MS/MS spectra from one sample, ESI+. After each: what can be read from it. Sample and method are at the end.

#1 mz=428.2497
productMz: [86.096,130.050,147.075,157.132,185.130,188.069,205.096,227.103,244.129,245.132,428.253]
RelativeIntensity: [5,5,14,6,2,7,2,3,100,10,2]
label: ["C5H12N+","C5H8NO3+","C5H11N2O3+",null,null,"C11H10NO2+",null,null,"C10H18N3O4+ loss of C9H16N2O2",null,"C19H34N5O6+ precursor"]
Likely formula C19H33N5O6 ([M+H]+, ion C19H34N5O6+). Confidence 0.96. It comes off at 0.8 min.
Possible structures for C19H33N5O6 [M+H]+ (probability): CC(C)CC(NC(=O)C(C)N)C(=O)N1CCCC1C(=O)NC(CCC(N)=O)C(=O)O (in silico) (0.13) | CCC(C)C(NC(=O)C(C)N)C(=O)N1CCCC1C(=O)NC(CCC(N)=O)C(=O)O (in silico) (0.08) | not listed (0.79)

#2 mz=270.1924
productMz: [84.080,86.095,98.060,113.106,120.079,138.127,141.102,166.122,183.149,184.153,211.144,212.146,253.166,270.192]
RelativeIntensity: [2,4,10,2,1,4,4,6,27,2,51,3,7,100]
label: [null,"C5H12N+ loss of C7H12N4O2","C5H8NO+ loss of C7H16N4O",null,null,"C9H16N+ loss of C3H8N4O2","C7H13N2O+ loss of C5H11N3O","C10H16NO+ loss of C2H8N4O","C10H19N2O+ loss of C2H5N3O",null,"C11H19N2O2+ loss of CH5N3",null,"C12H21N4O2+ loss of NH3","C12H24N5O2+ precursor"]
Likely formula C12H23N5O2 ([M+H]+, ion C12H24N5O2+). Class: Carboxylic acids and derivatives. Confidence 0.97. It comes off at 0.7 min.
Possible structures for C12H23N5O2 [M+H]+ (probability): cyclo(L-Leu-Arg), CC(C)CC1NC(=O)C(CCCNC(=N)N)NC1=O (0.44) | CCC(C)C1NC(=O)C(CCCNC(=N)N)NC1=O (in silico) (0.07) | not listed (0.49)

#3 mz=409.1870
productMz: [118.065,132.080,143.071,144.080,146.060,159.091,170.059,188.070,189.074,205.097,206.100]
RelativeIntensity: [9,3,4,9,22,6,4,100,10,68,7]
label: ["C8H8N+",null,null,"C10H10N+","C9H8NO+","C10H11N2+",null,"C11H10NO2+",null,"C11H13N2O2+",null]
Ion formula C22H25N4O4+; adduct and structure open. Class: Indoles and derivatives. Confidence 0.99. It comes off at 0.8 min.

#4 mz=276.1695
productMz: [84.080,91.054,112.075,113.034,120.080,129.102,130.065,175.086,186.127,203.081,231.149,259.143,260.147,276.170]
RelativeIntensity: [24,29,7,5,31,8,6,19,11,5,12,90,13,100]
label: ["C5H10N+ loss of C10H12N2O2","C7H7+ loss of C8H15N3O2","C6H10NO+ loss of C9H12N2O","C4H5N2O2+ loss of C11H17N",null,null,"C9H8N+ loss of C6H14N2O2","C10H11N2O+ loss of C5H11NO","C13H16N+ loss of C2H6N2O2","C11H11N2O2+ loss of C4H11N","C14H19N2O+ loss of CH3NO","C15H19N2O2+ loss of NH3",null,"C15H22N3O2+ precursor"]
Ion formula C15H22N3O2+; adduct and structure open. Class: Carboxylic acids and derivatives. Confidence 1.00. It comes off at 0.6 min.
Possible structures for C15H21N3O2 [M+H]+ (probability): 3-(4-aminobutyl)-6-benzylpiperazine-2,5-dione, NCCCCC1NC(=O)C(Cc2ccccc2)NC1=O (0.41) | not listed (0.59)

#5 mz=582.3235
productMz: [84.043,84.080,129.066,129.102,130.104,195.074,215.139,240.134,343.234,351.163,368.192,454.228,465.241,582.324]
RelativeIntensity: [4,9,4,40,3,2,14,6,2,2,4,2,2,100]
label: ["C4H6NO+","C5H10N+","C5H9N2O2+",null,null,null,"C10H19N2O3+","C11H18N3O3+","C16H31N4O4+",null,"C16H26N5O5+","C20H32N5O7+ loss of C6H12N2O","C21H33N6O6+ loss of C5H11NO2","C26H44N7O8+ precursor"]
Likely formula C26H43N7O8 ([M+H]+, ion C26H44N7O8+). Confidence 0.98. It comes off at 0.7 min.

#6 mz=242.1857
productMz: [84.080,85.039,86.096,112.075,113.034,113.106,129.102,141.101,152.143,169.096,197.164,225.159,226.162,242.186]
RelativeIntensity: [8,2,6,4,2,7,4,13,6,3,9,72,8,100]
label: ["C5H10N+ loss of C7H14N2O2",null,"C5H12N+ loss of C7H12N2O2","C6H10NO+ loss of C6H14N2O",null,"C6H13N2+ loss of C6H11NO2",null,"C7H13N2O+ loss of C5H11NO","C10H18N+ loss of C2H6N2O2",null,"C11H21N2O+ loss of CH3NO","C12H21N2O2+ loss of NH3",null,"C12H24N3O2+ precursor"]
Likely formula C12H23N3O2 ([M+H]+, ion C12H24N3O2+). Confidence 0.74. It comes off at 0.6 min.
Possible structures for C12H23N3O2 [M+H]+ (probability): 3-(4-aminobutyl)-6-(2-methylpropyl)piperazine-2,5-dione, CC(C)CC1NC(=O)C(CCCCN)NC1=O (0.40) | 3-(4-aminobutyl)-6-[(2S)-butan-2-yl]piperazine-2,5-dione, CCC(C)C1NC(=O)C(CCCCN)NC1=O (in silico) (0.10) | not listed (0.50)

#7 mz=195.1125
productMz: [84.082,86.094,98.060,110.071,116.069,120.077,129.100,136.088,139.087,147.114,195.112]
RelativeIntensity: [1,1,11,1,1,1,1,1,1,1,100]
label: ["C5H10N+ loss of C5H5NO2",null,"C5H8NO+ loss of C5H7NO",null,"C5H10NO2+ loss of C5H5N",null,null,null,"C7H11N2O+ loss of C3H4O",null,"C10H15N2O2+ precursor"]
Ion formula C10H15N2O2+; adduct and structure open. Confidence 0.94. It comes off at 0.9 min.

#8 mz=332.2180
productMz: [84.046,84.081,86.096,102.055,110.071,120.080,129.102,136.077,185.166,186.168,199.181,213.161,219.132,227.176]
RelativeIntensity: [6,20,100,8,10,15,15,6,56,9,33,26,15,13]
label: [null,"C5H10N+","C5H12N+","C4H8NO2+","C5H8N3+",null,null,null,"C10H21N2O+ loss of C5H9NO4",null,"C11H23N2O+ loss of C4H7NO4",null,"C9H19N2O4+ loss of C6H11NO","C12H23N2O2+ loss of C3H7NO3"]
Likely formula C15H29N3O5 ([M+H]+, ion C15H30N3O5+). Class: Polypeptides. Confidence 0.95. It comes off at 0.7 min.
Possible structures for C15H29N3O5 [M+H]+ (probability): Ile-Val-Thr, CCC(C)C(N)C(=O)NC(C(=O)NC(C(=O)O)C(C)O)C(C)C (0.26) | Leu-Val-Thr, CC(C)CC(N)C(=O)NC(C(=O)NC(C(=O)O)C(C)O)C(C)C (0.21) | not listed (0.53)

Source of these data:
Source given for the study: Homo sapiens
MS platform: maXis
Method: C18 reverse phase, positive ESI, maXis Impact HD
Medium: reinforced clostridial medium
Setting: aerobic
Extract: SPE, 100% methanol elution
Material: culture supernatant
Study: HMP cultures full set
Keywords: bacteria, cultures, gut
Repository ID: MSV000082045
